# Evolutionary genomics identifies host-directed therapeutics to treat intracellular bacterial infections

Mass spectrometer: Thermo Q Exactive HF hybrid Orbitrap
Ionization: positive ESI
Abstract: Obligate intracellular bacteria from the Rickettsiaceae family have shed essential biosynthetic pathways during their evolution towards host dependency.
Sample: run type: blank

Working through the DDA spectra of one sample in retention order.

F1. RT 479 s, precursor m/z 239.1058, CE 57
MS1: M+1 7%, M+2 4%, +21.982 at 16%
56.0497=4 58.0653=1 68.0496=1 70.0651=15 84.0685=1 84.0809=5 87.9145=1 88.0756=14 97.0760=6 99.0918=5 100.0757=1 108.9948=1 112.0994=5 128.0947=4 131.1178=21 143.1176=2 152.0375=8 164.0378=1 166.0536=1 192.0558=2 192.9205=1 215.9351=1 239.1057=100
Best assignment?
Level 2: 4-(2-Hydroxyethyl)-1-piperazineethanesulfonic acid | C8H18N2O4S | [M+H]+ | O=S(=O)([O-])CCN1CC[NH+](CCO)CC1

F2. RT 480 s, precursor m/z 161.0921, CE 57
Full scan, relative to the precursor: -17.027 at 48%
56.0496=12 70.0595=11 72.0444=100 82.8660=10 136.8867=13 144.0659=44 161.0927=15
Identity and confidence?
Peaks explained: 144.0659 C6H10NO3+, 72.0444 C3H6NO+, 56.0496 C3H6N+. Composition C6H13N2O3+; not identified further.

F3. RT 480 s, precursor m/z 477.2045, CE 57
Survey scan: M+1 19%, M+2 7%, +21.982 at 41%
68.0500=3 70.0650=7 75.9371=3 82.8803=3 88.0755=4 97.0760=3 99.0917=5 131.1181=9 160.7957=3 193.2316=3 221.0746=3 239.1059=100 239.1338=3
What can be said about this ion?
Composition C16H37N4O8S2+; not identified further.

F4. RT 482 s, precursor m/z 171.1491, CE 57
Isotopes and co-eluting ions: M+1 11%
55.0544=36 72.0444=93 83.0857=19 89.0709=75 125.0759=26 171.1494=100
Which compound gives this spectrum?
C9H19N2O+; most likely C9H18N2O as [M+H]+. No structure assigned.
Structure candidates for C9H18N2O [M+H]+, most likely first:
3-Cyclohexyl-1,1-dimethylurea, CN(C)C(=O)NC1CCCCC1: 26%
something else: 74%

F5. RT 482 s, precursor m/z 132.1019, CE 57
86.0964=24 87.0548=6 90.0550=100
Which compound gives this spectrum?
C6H14NO2+; most likely C6H13NO2 as [M+H]+. No structure assigned.
Structure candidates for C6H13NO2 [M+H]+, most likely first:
2-(propan-2-ylamino)propanoic acid, CC(C)NC(C)C(=O)O: 5%
Leucine, CC(C)CC(N)C(=O)O: 5%
something else: 90%

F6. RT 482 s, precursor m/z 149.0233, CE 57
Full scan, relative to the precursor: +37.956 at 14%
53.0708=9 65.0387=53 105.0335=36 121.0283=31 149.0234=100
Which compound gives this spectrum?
Composition C8H5O3+; not identified further. May be an in-source fragment.

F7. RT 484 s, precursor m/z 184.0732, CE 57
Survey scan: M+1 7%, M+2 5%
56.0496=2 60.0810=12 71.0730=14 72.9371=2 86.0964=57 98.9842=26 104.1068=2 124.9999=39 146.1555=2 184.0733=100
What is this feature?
Fragments: 124.9999 C2H6O4P+, 98.9842 H4O4P+, 86.0964 C5H12N+. Composition C5H15NO4P+; not identified further.

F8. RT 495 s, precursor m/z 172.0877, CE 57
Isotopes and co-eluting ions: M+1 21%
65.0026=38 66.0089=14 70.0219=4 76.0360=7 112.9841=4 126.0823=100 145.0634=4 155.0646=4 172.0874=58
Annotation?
Unknown.

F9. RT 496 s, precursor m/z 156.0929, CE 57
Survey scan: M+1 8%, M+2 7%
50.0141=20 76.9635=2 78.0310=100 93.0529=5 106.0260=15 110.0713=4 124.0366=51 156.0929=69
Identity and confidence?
Not annotated.

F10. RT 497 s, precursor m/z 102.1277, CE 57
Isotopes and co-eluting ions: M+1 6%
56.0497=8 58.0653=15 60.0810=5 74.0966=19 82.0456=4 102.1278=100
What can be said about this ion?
C6H16N+; most likely C6H15N as [M+H]+. No structure assigned.
Structure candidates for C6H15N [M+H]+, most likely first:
Triethylamine, CCN(CC)CC: 41%
hexylamine, CCCCCCN: 17%
1,3-Dimethylbutylamine, CC(C)CC(C)N: 7%
something else: 35%

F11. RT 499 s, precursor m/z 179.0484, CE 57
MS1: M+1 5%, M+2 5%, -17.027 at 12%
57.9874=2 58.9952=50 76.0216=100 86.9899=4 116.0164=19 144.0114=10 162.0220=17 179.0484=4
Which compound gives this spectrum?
Fragments: 116.0164 C4H6NOS+, 86.9899 C3H3OS+, 76.0216 C2H6NS+, 58.9952 C2H3S+. Neutral formula C5H10N2O3S ([M+H]+); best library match Cys-gly, SMILES NC(CS)C(=O)NCC(=O)O.

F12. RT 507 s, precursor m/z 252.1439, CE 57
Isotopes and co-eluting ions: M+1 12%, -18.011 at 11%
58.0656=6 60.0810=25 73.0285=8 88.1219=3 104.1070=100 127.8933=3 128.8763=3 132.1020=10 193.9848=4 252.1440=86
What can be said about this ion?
Ion formula probably C10H22NO6+.

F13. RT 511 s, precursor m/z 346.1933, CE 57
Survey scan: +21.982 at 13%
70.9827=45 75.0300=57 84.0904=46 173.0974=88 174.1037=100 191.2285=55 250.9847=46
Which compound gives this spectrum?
Unknown.

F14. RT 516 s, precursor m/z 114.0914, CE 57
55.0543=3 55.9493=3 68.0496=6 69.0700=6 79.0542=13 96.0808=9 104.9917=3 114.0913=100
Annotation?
Composition C6H12NO+; not identified further.

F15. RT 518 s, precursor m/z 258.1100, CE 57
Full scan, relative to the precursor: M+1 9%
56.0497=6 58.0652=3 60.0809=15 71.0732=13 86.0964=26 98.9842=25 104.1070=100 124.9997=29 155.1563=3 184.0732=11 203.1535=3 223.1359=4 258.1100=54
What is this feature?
Glycero-3-phosphocholine, C8H20NO6P, [M+H]+, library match (level 2). SMILES C[N+](C)(C)CCOP(=O)([O-])OCC(O)CO

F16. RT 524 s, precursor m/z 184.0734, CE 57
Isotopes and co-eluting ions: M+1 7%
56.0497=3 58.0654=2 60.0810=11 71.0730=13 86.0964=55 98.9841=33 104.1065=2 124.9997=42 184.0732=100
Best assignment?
Composition C5H15NO4P+; not identified further.

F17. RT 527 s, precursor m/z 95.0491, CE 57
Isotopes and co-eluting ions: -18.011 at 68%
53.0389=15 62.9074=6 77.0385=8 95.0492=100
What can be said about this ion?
Assigned ions: 77.0385 C6H5+, 53.0389 C4H5+. Composition C6H7O+; not identified further.

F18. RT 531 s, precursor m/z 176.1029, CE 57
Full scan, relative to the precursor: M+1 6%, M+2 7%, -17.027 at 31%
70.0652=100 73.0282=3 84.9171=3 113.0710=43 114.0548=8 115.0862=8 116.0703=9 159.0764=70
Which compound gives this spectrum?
Losses: H3N (ammonia) to 159.0764. Neutral formula C6H13N3O3 ([M+H]+); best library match Citrulline, SMILES NC(=O)NCCCC(N)C(=O)O.

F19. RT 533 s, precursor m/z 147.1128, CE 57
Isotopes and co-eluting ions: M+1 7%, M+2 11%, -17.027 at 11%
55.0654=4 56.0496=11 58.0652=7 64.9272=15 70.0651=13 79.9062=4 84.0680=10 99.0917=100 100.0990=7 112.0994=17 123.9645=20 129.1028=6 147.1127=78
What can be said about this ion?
Composition C6H15N2O2+; not identified further.

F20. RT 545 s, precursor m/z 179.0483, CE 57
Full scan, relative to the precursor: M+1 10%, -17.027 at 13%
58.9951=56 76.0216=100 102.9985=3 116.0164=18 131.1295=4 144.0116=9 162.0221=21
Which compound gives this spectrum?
Fragments: 76.0216 C2H6NS+, 58.9951 C2H3S+. C5H10N2O3S, [M+H]+: Cys-gly or an isomer (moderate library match). C(S)C(N)C(=O)NCC(=O)O
